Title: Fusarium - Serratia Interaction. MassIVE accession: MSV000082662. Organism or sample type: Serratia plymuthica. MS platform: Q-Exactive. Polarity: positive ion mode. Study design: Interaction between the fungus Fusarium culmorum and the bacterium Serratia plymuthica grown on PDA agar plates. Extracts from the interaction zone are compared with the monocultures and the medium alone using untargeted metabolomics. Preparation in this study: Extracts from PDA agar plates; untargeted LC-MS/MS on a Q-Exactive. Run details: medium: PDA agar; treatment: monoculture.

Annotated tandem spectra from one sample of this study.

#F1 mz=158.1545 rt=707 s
[97.0077, 11]; [102.0915, 363] = C5H12NO+ (loss of C4H8); [116.1073, 12]; [120.9115, 6]; [125.0026, 25]; [158.1543, 999] = C9H20NO+ precursor
Call: Ion C9H20NO+, likely [M+H]+ of C9H19NO; structure open. (p = 0.90)

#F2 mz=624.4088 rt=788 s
[86.0966, 434] = C5H12N+; [157.1338, 159] = C8H17N2O+; [181.1336, 509] = C10H17N2O+; [185.1284, 119] = C9H17N2O2+; [209.1290, 233] = C11H17N2O2+; [225.1965, 233] = C13H25N2O+; [253.1913, 102] = C14H25N2O2+; [282.1812, 999] = C14H24N3O3+; [308.1974, 92] = C16H26N3O3+; [310.1759, 446] = C15H24N3O4+; [322.2105, 185]; [350.2432, 164] = C19H32N3O3+; [378.2397, 189] = C20H32N3O4+; [393.2487, 139]; [423.2624, 222]; [449.2754, 101] = C23H37N4O5+ (loss of C7H17N3O2); [466.3042, 164]; [494.2975, 341] = C24H40N5O6+ (loss of C6H14N2O); [562.3611, 126] = C29H48N5O6+ (loss of CH6N2O); [579.3857, 436] = C29H51N6O6+ (loss of CH3NO); [589.3702, 300] = C30H49N6O6+ (loss of H2O + NH3); [607.3796, 371] = C30H51N6O7+ (loss of NH3)
Call: Ion C30H54N7O7+, likely [M+NH4]+ of C30H50N6O7; structure open. Likely class: Carboxylic acids and derivatives. (p = 0.92).
Chance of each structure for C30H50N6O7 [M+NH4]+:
  fusahexin, CC(C)CC1NC(=O)C(C)NC(=O)C(CC(C)C)NC(=O)C(CC(C)C)NC(=O)C2CCC3OC(C)C(NC1=O)C(=O)N32 (0.23)
  none of these (0.77)

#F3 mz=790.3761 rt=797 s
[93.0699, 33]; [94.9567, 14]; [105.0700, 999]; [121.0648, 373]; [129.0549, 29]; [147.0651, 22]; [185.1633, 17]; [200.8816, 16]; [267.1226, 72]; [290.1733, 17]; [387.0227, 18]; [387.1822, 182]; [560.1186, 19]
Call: No annotation.

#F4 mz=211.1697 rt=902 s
[80.9481, 50]; [85.0287, 251] = C4H5O2+ (loss of C9H18); [87.9561, 32]; [97.0649, 999] = C6H9O+ (loss of C7H14O); [97.1009, 45] = C7H13+ (loss of C6H10O2); [115.1120, 219] = C7H15O+ (loss of C6H8O); [123.0806, 34]; [128.9505, 35]; [134.0303, 28]; [137.0965, 117] = C9H13O+ (loss of C4H10O); [141.0908, 116] = C8H13O2+ (loss of C5H10); [155.1067, 466] = C9H15O2+ (loss of C4H8); [193.1588, 186] = C13H21O+ (loss of H2O); [211.1693, 693] = C13H23O2+ precursor
Call: Ion formula C13H23O2+; adduct and structure open. (p = 1.00)

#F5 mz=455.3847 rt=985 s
[102.0550, 56] = C4H8NO2+; [115.0386, 18] = C5H7O3+; [124.9823, 14]; [132.0656, 26] = C5H10NO3+; [142.0862, 21] = C7H12NO2+; [144.0656, 223] = C6H10NO3+; [146.0808, 16] = C6H12NO3+; [172.0601, 21] = C7H10NO4+; [179.9671, 15]; [186.1126, 55] = C9H16NO3+; [214.1073, 321] = C10H16NO4+; [231.0275, 17]; [296.3311, 249] = C20H42N+ (loss of C6H9NO4); [390.4403, 16]; [455.3840, 999] = C26H51N2O4+ precursor
Call: Tentative composition C26H51N2O4+. (p = 0.55)

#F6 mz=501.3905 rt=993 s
[84.0811, 22]; [112.0757, 35] = C6H10NO+; [114.0497, 16]; [114.0910, 22]; [128.1062, 20]; [142.9522, 18]; [158.0448, 28]; [198.9084, 19]; [228.0863, 31]; [260.1127, 40] = C11H18NO6+; [294.3151, 127] = C20H40N+; [296.3302, 423] = C20H42N+; [343.8438, 19]; [403.8062, 23]; [451.3529, 36] = C26H47N2O4+ (loss of CH6O2); [469.3638, 825] = C26H49N2O5+ (loss of CH4O); [469.4274, 37]; [483.3839, 21]; [501.3904, 999] = C27H53N2O6+ precursor
Call: Ion C27H53N2O6+, likely [M+H]+ of C27H52N2O6; structure open. (p = 0.90)

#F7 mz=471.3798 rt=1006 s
[98.0965, 207] = C6H12N+; [98.8668, 16]; [130.0498, 77] = C5H8NO3+; [188.0557, 26] = C7H10NO5+; [230.1023, 68] = C10H16NO5+; [237.1142, 18]; [294.3156, 81] = C20H40N+ (loss of C6H11NO5); [296.3311, 505] = C20H42N+ (loss of C6H9NO5); [425.3735, 24] = C25H49N2O3+ (loss of CH2O2); [471.3794, 999] = C26H51N2O5+ precursor
Call: Ion C26H51N2O5+, likely [M+H]+ of C26H50N2O5; structure open. Likely class: Carboxylic acids and derivatives. (p = 0.96)

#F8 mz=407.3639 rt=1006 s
[84.0811, 13]; [124.0394, 73] = C6H6NO2+; [136.0762, 20] = C8H10NO+; [138.0914, 219] = C8H12NO+; [150.0914, 20] = C9H12NO+; [166.0863, 98] = C9H12NO2+; [183.1107, 12]; [225.1464, 15]; [294.3152, 320] = C20H40N+ (loss of C5H7NO2); [296.3306, 461] = C20H42N+ (loss of C5H5NO2); [310.1925, 12]; [389.3531, 16]; [407.3635, 999] = C25H47N2O2+ precursor
Call: Ion C25H47N2O2+, likely [M+H]+ of C25H46N2O2; structure open. (p = 0.85).
Chance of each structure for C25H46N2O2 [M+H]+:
  CCCCCCCCCCCCCCCCNCCCCNc1c(C)c(=O)c1=O (in silico) (0.13)
  none of these (0.87)

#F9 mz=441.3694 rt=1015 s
[96.1127, 10]; [98.0965, 103] = C6H12N+; [113.0594, 10]; [294.3157, 46] = C20H40N+ (loss of C5H9NO4); [405.3457, 22]; [423.3584, 388] = C25H47N2O3+ (loss of H2O); [441.3689, 999] = C25H49N2O4+ precursor
Call: Ion C25H49N2O4+, likely [M+H]+ of C25H48N2O4; structure open. (p = 0.78).
Chance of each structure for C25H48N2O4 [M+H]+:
  CCCCCCC(O)CC=CCCCCCCCC(=O)NCCC[N+](C)(C)CC(=O)[O-] (0.12)
  CCNC1CCC(CCCCCCCCCC2CCC(O)C(C)N2)CC1(O)CC(=O)O (in silico) (0.11)
  none of these (0.77)

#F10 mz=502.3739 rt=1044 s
[85.1012, 229] = C6H13+; [89.0597, 999]; [121.0651, 580] = C8H9O+; [133.0858, 890]; [165.0909, 536] = C10H13O2+; [177.1121, 239]; [209.1172, 128] = C12H17O3+; [247.2053, 245] = C17H27O+; [291.2323, 541]; [359.2059, 584] = C18H31O7+ (loss of C9H21N); [485.3496, 157] = C27H49O7+ (loss of NH3)
Call: Ion formula C27H52NO7+; adduct and structure open. Likely class: Benzene and substituted derivatives. (p = 1.00)

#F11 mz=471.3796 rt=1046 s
[98.0965, 698] = C6H12N+; [130.0501, 53] = C5H8NO3+; [144.1017, 294] = C7H14NO2+; [158.0816, 47] = C7H12NO3+; [160.0972, 27]; [382.3321, 302] = C23H44NO3+ (loss of C3H7NO2); [425.3740, 654] = C25H49N2O3+ (loss of CH2O2); [471.3789, 999] = C26H51N2O5+ precursor
Call: Ion C26H51N2O5+, likely [M+H]+ of C26H50N2O5; structure open. (p = 0.85)

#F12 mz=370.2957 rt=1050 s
[82.0514, 11]; [85.1013, 200] = C6H13+; [88.0757, 48]; [89.0599, 287]; [91.0544, 11]; [93.0702, 94] = C7H9+; [95.0491, 23]; [116.0707, 118]; [119.0488, 10]; [121.0649, 736] = C8H9O+; [129.1383, 16]; [133.0860, 203]; [139.0755, 92] = C8H11O2+; [147.0804, 50] = C10H11O+; [165.0912, 590] = C10H13O2+; [183.1021, 16]; [209.1173, 37]; [227.1281, 999] = C12H19O4+ (loss of C9H21N); [266.0180, 11]; [274.2871, 10]; [296.3299, 48]
Call: Ion formula C21H40NO4+; adduct and structure open. Likely class: Phenol ethers. (p = 1.00)

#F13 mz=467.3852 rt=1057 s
[126.0914, 48] = C7H12NO+; [128.1070, 739] = C7H14NO+; [133.0758, 72] = C8H9N2+; [152.9799, 14]; [231.1861, 19]; [259.2177, 25]; [273.2316, 20]; [287.2473, 21]; [294.3149, 15]; [302.2845, 121] = C21H36N+ (loss of C6H15NO4); [316.3001, 81] = C22H38N+ (loss of C5H13NO4); [324.2893, 128] = C20H38NO2+ (loss of C7H13NO2); [343.3117, 163]; [344.2950, 564]; [376.3212, 500] = C24H42NO2+ (loss of C3H9NO2); [379.3316, 53] = C23H43N2O2+ (loss of C4H8O2); [384.3115, 298] = C22H42NO4+ (loss of C5H9N); [394.3326, 61] = C24H44NO3+ (loss of C3H7NO); [417.3479, 25]; [435.3578, 81] = C26H47N2O3+ (loss of CH4O); [449.3747, 81] = C27H49N2O3+ (loss of H2O); [467.3846, 999] = C27H51N2O4+ precursor
Call: Ion formula C27H51N2O4+; adduct and structure open. (p = 0.97)

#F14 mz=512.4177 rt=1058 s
[85.1012, 196] = C6H13+; [89.0598, 999] = C4H9O2+; [133.0859, 687] = C6H13O3+; [177.1121, 102] = C8H17O4+; [226.2170, 52] = C14H28NO+; [302.0504, 48]; [327.2016, 71] = C14H31O8+ (loss of C12H27N); [382.2513, 52]; [409.7909, 46]; [409.8602, 59]; [495.3869, 179]
Call: Ion C26H58NO8+, likely [M+NH4]+ of C26H54O8; structure open. Likely class: Organooxygen compounds. (p = 0.97).
Chance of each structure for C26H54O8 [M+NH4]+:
  Dodecylheptaglycol, CCCCCCCCCCCCOCCOCCOCCOCCOCCOCCOCCO (0.61)
  none of these (0.39)

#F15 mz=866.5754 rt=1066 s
[79.0544, 15]; [81.0702, 141] = C6H9+; [83.0857, 76] = C6H11+; [85.1013, 31]; [95.0855, 156] = C7H11+; [97.1014, 23]; [107.0854, 18]; [109.1015, 31]; [121.1014, 21]; [122.0601, 20]; [123.1170, 17]; [135.1165, 25]; [137.1328, 17]; [188.0918, 57] = C8H14NO4+; [220.0373, 132] = C7H11NO5P+; [237.0867, 15]; [239.2376, 17]; [268.0588, 22]; [286.0669, 22]; [304.0784, 23]; [563.5030, 999] = C36H67O4+; [760.1992, 15]
Call: Ion C44H85NO13P+, likely [M+H]+ of C44H84NO13P; structure open. Likely class: Glycerophospholipids. (p = 0.95)

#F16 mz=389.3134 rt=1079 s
[80.0549, 13]; [83.9436, 14]; [89.9924, 12]; [107.0065, 15]; [135.0924, 17]; [184.8891, 69]; [252.8767, 18]; [281.2151, 14]; [334.3151, 15]; [345.3242, 999] = C21H42N2Na+ (loss of CO2); [383.7287, 16]; [389.3106, 271] = C22H42N2NaO2+ precursor
Call: Ion formula C22H42N2NaO2+; adduct and structure open. This ion alone may not settle the call. (p = 0.96)

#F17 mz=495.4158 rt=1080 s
[98.0965, 33] = C6H12N+; [294.3151, 25] = C20H40N+; [349.3588, 40] = C23H45N2+ (loss of C6H10O4); [377.3527, 182] = C24H45N2O+ (loss of C5H10O3); [405.3479, 81] = C25H45N2O2+ (loss of C4H10O2); [407.3639, 11] = C25H47N2O2+ (loss of C4H8O2); [423.3582, 102] = C25H47N2O3+ (loss of C4H8O); [449.4078, 9]; [477.4052, 187] = C29H53N2O3+ (loss of H2O); [495.4156, 999] = C29H55N2O4+ precursor
Call: Ion formula C29H55N2O4+; adduct and structure open. (p = 0.98)

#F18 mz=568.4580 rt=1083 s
[81.0701, 142] = C6H9+; [84.0811, 74] = C5H10N+; [95.0853, 23]; [102.0915, 281] = C5H12NO+; [123.1169, 294] = C9H15+; [311.2945, 605] = C20H39O2+; [328.3204, 17]; [368.3527, 999] = C23H46NO2+; [394.3675, 31]; [568.4578, 514] = C33H62NO6+ precursor
Call: Ion formula C33H62NO6+; adduct and structure open. (p = 0.99)

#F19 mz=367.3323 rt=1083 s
[84.0810, 16] = C5H10N+; [97.0763, 14] = C5H9N2+; [99.0918, 27] = C5H11N2+; [143.0815, 119] = C6H11N2O2+; [294.3150, 17] = C20H40N+ (loss of C2H3NO2); [296.3308, 47] = C20H42N+ (loss of C2HNO2); [321.3272, 13] = C21H41N2+ (loss of CH2O2); [323.3422, 148] = C21H43N2+ (loss of CO2); [367.3322, 999] = C22H43N2O2+ precursor
Call: Ion formula C22H43N2O2+; adduct and structure open. (p = 0.98)

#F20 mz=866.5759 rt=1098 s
[81.0700, 107] = C6H9+; [83.0856, 64] = C6H11+; [85.1013, 56] = C6H13+; [93.0698, 33]; [95.0856, 152] = C7H11+; [97.1017, 56] = C7H13+; [107.0853, 13]; [109.1014, 77] = C8H13+; [111.1164, 14]; [121.1012, 38]; [122.0600, 18]; [123.1169, 33]; [135.1167, 52] = C10H15+; [149.1330, 11]; [152.0709, 18]; [188.0916, 78] = C8H14NO4+; [220.0370, 144] = C7H11NO5P+; [239.2376, 15]; [268.0570, 18]; [286.0687, 37]; [304.0800, 13]; [563.5038, 999] = C36H67O4+
Call: Ion C44H85NO13P+, likely [M+H]+ of C44H84NO13P; structure open. Likely class: Glycerophospholipids. (p = 0.96)
